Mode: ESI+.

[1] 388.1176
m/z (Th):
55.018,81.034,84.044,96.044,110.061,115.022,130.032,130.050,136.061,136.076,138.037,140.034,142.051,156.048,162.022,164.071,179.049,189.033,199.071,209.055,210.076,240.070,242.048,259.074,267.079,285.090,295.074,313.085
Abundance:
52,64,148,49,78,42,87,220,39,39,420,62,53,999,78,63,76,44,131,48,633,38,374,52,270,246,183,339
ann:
C3H3O+,C5H5O+,C4H6NO+,C5H6NO+,C6H8NO+,C5H7OS+,C5H8NOS+,C5H8NO3+,-,-,C7H8NS+,C6H6NO3+,C6H8NO3+,C7H10NOS+,C5H8NO3S+,C9H10NO2+,-,-,C8H11N2O4+,C9H9N2O4+,C10H12NO4+,-,C10H12NO4S+,C10H15N2O4S+,C12H15N2O3S+,C12H17N2O4S+,C13H15N2O4S+,C13H17N2O5S+
Interpretation: Ion C15H22N3O7S+, likely [M+H]+ of C15H21N3O7S; structure open. Likely class: Carboxylic acids and derivatives. Elutes at 0.5 min.

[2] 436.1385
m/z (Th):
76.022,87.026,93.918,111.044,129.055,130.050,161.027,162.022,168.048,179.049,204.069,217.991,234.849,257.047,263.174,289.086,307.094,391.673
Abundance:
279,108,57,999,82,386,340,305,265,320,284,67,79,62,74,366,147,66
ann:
C2H6NS+,C4H7S+,-,C6H7O2+,C6H9O3+,C5H8NO3+,C6H9O3S+,C5H8NO3S+,C8H10NOS+,-,C8H14NO3S+,-,-,C11H13O5S+,-,C11H17N2O5S+,C14H15N2O6+,-
Interpretation: Ion C16H26N3O9S+, likely [M+H]+ of C16H25N3O9S; structure open. Likely class: Carboxylic acids and derivatives. Elutes at 0.5 min.

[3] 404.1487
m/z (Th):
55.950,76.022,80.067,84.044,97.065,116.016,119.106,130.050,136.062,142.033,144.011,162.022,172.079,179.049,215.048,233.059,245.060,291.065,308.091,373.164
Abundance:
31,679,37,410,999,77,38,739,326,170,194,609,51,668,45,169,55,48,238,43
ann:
-,C2H6NS+,-,C4H6NO+,C6H9O+,C4H6NOS+,-,C5H8NO3+,-,C6H8NOS+,C5H6NO2S+,C5H8NO3S+,C8H14NOS+,-,C8H11N2O3S+,C8H13N2O4S+,-,C10H15N2O6S+,C10H18N3O6S+,-
Interpretation: Ion C16H26N3O7S+, likely [M+H]+ of C16H25N3O7S; structure open. Likely class: Carboxylic acids and derivatives. Elutes at 0.5 min.

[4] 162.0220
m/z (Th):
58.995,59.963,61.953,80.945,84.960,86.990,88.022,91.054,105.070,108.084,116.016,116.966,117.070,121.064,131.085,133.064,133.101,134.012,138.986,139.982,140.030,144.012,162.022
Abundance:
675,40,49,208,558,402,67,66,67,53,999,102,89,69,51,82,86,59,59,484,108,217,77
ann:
C2H3S+,-,-,-,-,C3H3OS+,C3H6NS+,-,-,-,C4H6NOS+,-,-,-,-,-,-,-,-,-,-,C5H6NO2S+,C5H8NO3S+ precursor
Interpretation: Ion formula C5H8NO3S+; adduct and structure open. Likely class: Carboxylic acids and derivatives. Elutes at 2.2 min.
Chance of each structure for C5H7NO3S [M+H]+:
- 2-(2-sulfanylidenepropanoylamino)acetic acid, CC(=S)C(=O)NCC(=O)O (in silico) (14%)
- 2-(thiirane-2-carbonylamino)acetic acid, O=C(O)CNC(=O)C1CS1 (8%)
- not listed (78%)

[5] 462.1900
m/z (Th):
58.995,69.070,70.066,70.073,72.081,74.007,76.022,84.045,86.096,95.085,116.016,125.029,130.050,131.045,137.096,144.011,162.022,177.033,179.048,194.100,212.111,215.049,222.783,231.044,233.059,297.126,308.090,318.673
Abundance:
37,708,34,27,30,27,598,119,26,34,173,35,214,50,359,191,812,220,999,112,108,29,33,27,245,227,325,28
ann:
-,-,-,-,-,C2H4NS+,C2H6NS+,C4H6NO+,C5H12N+,-,C4H6NOS+,-,C5H8NO3+,-,C9H13O+,-,C5H8NO3S+,-,-,C11H16NS+,-,-,-,-,-,-,-,-
Interpretation: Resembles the [M+H]+ spectrum of 4-hydroxynonenal glutathione (CCCCCC(O)C(CC=O)SCC(NC(=O)CCC(N)C(=O)O)C(=O)NCC(=O)O, m/z 464.2061); the precursor differs by -H2. (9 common, 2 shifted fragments) Ion C19H32N3O8S+, neutral C19H31N3O8S. Treat the relationship as a lead only. Elutes at 2.5 min.

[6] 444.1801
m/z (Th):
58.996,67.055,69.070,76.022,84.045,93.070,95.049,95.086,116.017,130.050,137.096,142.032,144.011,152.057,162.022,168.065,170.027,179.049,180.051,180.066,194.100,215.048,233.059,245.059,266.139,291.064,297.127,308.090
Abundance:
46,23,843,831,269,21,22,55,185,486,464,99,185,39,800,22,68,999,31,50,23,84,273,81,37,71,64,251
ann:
C2H3S+,-,-,C2H6NS+,C4H6NO+,-,-,-,C4H6NOS+,C5H8NO3+,C9H13O+,C6H8NOS+,C5H6NO2S+,-,C5H8NO3S+,-,C7H8NO2S+,-,-,-,-,-,-,C9H13N2O4S+,C14H20NO4+,C10H15N2O6S+,-,C10H18N3O6S+
Interpretation: Level 3: related to the [M+H]+ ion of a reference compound, O=C(O)CNC(=O)C(CS)NC(=O)CCC(NCc1ccccc1O)C(=O)O, with +C2H6 (+30.0470 Da). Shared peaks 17, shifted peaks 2. So [M+H]+ of C19H29N3O7S. Treat the relationship as a lead only. Elutes at 2.5 min.

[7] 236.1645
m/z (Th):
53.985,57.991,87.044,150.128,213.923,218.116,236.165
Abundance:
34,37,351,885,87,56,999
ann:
-,-,C4H7O2+,C10H16N+,-,-,C14H22NO2+ precursor
Interpretation: Ion formula C14H22NO2+; adduct and structure open. Elutes at 2.8 min.

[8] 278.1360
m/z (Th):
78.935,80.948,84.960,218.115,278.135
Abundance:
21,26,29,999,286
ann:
-,-,-,C11H17NNaO2+,C13H21NNaO4+ precursor
Interpretation: Ion formula C13H21NNaO4+; adduct and structure open. Elutes at 3.3 min.

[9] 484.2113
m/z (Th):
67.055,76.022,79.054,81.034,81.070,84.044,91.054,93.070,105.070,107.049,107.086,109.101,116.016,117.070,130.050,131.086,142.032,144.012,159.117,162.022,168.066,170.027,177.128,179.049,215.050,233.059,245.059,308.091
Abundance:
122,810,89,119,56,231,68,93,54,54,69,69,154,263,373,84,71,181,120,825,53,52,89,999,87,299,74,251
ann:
C5H7+,C2H6NS+,C6H7+,C5H5O+,C6H9+,C4H6NO+,C7H7+,C7H9+,C8H9+,C7H7O+,C8H11+,C8H13+,C4H6NOS+,C9H9+,C5H8NO3+,C10H11+,C6H8NOS+,C5H6NO2S+,C12H15+,C5H8NO3S+,-,-,-,-,-,-,-,C10H18N3O6S+
Interpretation: Level 3: C22H33N3O7S | [M+H]+ | *NC(CCC(=O)NC(CS)C(=O)NCC(=O)O)C(=O)O with * = one 12:3 acyl chain or isomer. The chain is known only by its carbons and double bonds. Elutes at 3.4 min.

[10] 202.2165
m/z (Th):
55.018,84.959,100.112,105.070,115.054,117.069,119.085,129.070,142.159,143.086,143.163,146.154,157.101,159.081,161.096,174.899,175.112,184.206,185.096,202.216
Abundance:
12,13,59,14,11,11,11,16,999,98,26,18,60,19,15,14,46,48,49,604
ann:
-,-,C6H14N+,-,-,-,-,-,C9H20N+,-,-,-,-,-,-,-,-,C12H26N+,-,C12H28NO+ precursor
Interpretation: Ion C12H28NO+, likely [M+H]+ of C12H27NO; structure open. Likely class: Organonitrogen compounds. Elutes at 3.6 min.
Chance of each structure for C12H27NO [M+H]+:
- 4-(dibutylamino)butan-2-ol, CCCCN(CCCC)CCC(C)O (in silico) (12%)
- not listed (88%)

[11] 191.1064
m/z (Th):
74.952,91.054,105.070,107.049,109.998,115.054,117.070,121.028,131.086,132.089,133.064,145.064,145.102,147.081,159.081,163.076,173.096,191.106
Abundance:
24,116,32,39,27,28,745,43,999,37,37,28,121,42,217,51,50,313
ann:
-,C7H7+,C8H9+,-,-,C9H7+,C9H9+,-,C10H11+,-,C9H9O+,-,-,-,C11H11O+,-,C12H13O+,C12H15O2+ precursor
Interpretation: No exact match. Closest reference: Methyl jasmonate, CCC=CCC1C(=O)CCC1CC(=O)OC ([M+H-H2O]+ 207.1380), shifted by -16.0313 (-CH4). 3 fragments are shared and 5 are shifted. Ion formula C12H15O2+. The link is tentative. Elutes at 3.6 min.

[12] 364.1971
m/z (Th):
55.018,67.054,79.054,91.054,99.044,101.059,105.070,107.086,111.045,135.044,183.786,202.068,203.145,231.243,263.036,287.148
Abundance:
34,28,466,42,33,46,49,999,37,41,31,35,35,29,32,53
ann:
-,-,C6H7+,C7H7+,-,C5H9O2+,C8H9+,C8H11+,-,C8H7O2+,-,-,-,-,-,C14H23O6+
Interpretation: Ion C16H30NO8+, likely [M+NH4]+ of C16H26O8; structure open. Likely class: Carboxylic acids and derivatives. Elutes at 4.5 min.
Chance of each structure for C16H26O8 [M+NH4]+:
- 3,6,8-triacetyloxyoctyl acetate, CC(=O)OCCC(CCC(CCOC(C)=O)OC(C)=O)OC(C)=O (20%)
- [6-acetyloxy-2,5-bis(acetyloxymethyl)hexyl] acetate, CC(=O)OCC(CCC(COC(C)=O)COC(C)=O)COC(C)=O (8%)
- 2,7,8-triacetyloxyoctyl acetate, CC(=O)OCC(CCCCC(COC(C)=O)OC(C)=O)OC(C)=O (4%)
- (3,5,6-triacetyloxy-2-methylheptyl) acetate, CC(=O)OCC(C)C(CC(OC(C)=O)C(C)OC(C)=O)OC(C)=O (4%)
- not listed (64%)

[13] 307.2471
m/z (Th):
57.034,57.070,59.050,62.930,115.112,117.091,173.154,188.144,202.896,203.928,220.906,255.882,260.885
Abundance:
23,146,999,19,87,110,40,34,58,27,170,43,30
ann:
-,C4H9+,C3H7O+,-,C7H15O+,C6H13O2+,C10H21O2+,-,-,-,-,-,-
Interpretation: Ion C16H35O5+, likely [M+H]+ of C16H34O5; structure open. Likely class: Organooxygen compounds. Elutes at 5.2 min.
Chance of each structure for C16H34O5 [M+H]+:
- CCCCOCC(C)OCC(C)OCC(C)OCC(C)O (30%)
- 3-[3-[3-(3-butoxypropoxy)propoxy]propoxy]propan-1-ol, CCCCOCCCOCCCOCCCOCCCO (24%)
- 2-[2-[2-(2-butoxypropoxy)propoxy]propoxy]propan-1-ol, CCCCOC(C)COC(C)COC(C)COC(C)CO (5%)
- not listed (41%)

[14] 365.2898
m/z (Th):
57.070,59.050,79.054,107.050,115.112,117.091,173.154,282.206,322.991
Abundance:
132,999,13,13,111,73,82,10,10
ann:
C4H9+,C3H7O+,-,-,C7H15O+,C6H13O2+,C10H21O2+,-,-
Interpretation: Ion C19H41O6+, likely [M+H]+ of C19H40O6; structure open. Likely class: Organooxygen compounds. Elutes at 5.6 min.
Chance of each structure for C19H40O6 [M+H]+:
- 5,8,11,14-tetramethyl-4,7,10,13,16-pentaoxaicosan-2-ol, CCCCOCC(C)OCC(C)OCC(C)OCC(C)OCC(C)O (8%)
- CCCCOC(C)COC(C)COC(C)COC(C)COC(C)CO (6%)
- not listed (86%)

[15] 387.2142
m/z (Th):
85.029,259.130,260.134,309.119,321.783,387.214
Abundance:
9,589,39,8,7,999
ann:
-,C14H20NaO3+,-,-,-,C21H32NaO5+ precursor
Interpretation: Ion C21H32NaO5+, likely [M+Na]+ of C21H32O5; structure open. Elutes at 6.2 min.

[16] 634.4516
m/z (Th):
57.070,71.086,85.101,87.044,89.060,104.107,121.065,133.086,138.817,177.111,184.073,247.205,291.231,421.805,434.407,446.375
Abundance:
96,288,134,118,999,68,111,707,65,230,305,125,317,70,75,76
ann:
C4H9+,C5H11+,C6H13+,C4H7O2+,C4H9O2+,-,C8H9O+,C6H13O3+,-,C8H17O4+,C9H12O4+•,C17H27O+,C19H31O2+,-,-,-
Interpretation: Formula only (level 4): ion C33H64NO10+; adduct uncertain. Elutes at 6.9 min.

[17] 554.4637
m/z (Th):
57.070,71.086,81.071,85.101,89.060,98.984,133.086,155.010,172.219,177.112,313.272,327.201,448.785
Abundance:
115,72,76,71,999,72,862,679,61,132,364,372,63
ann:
C4H9+,C5H11+,C6H9+,C6H13+,-,-,-,-,-,-,-,C14H31O8+,-
Interpretation: Ion C29H64NO8+, likely [M+NH4]+ of C29H60O8; structure open. Elutes at 7.4 min.
Chance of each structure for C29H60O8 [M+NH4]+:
- CCCCCCCCCCCCCCCOCCOCCOCCOCCOCCOCCOCCO (24%)
- CCCCCCCCCCCCCC(C)OCCOCCOCCOCCOCCOCCOCCO (in silico) (6%)
- not listed (70%)

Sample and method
Source: Mus musculus
Acquired on: Q Exactive
Preparation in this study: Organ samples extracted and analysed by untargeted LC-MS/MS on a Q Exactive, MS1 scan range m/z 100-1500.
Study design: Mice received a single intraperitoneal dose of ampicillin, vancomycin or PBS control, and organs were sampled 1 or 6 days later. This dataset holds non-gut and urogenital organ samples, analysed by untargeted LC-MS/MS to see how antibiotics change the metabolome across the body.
Material: brain
Sex: female
Project: ABX 3D Mouse Plates 22-28
Accession: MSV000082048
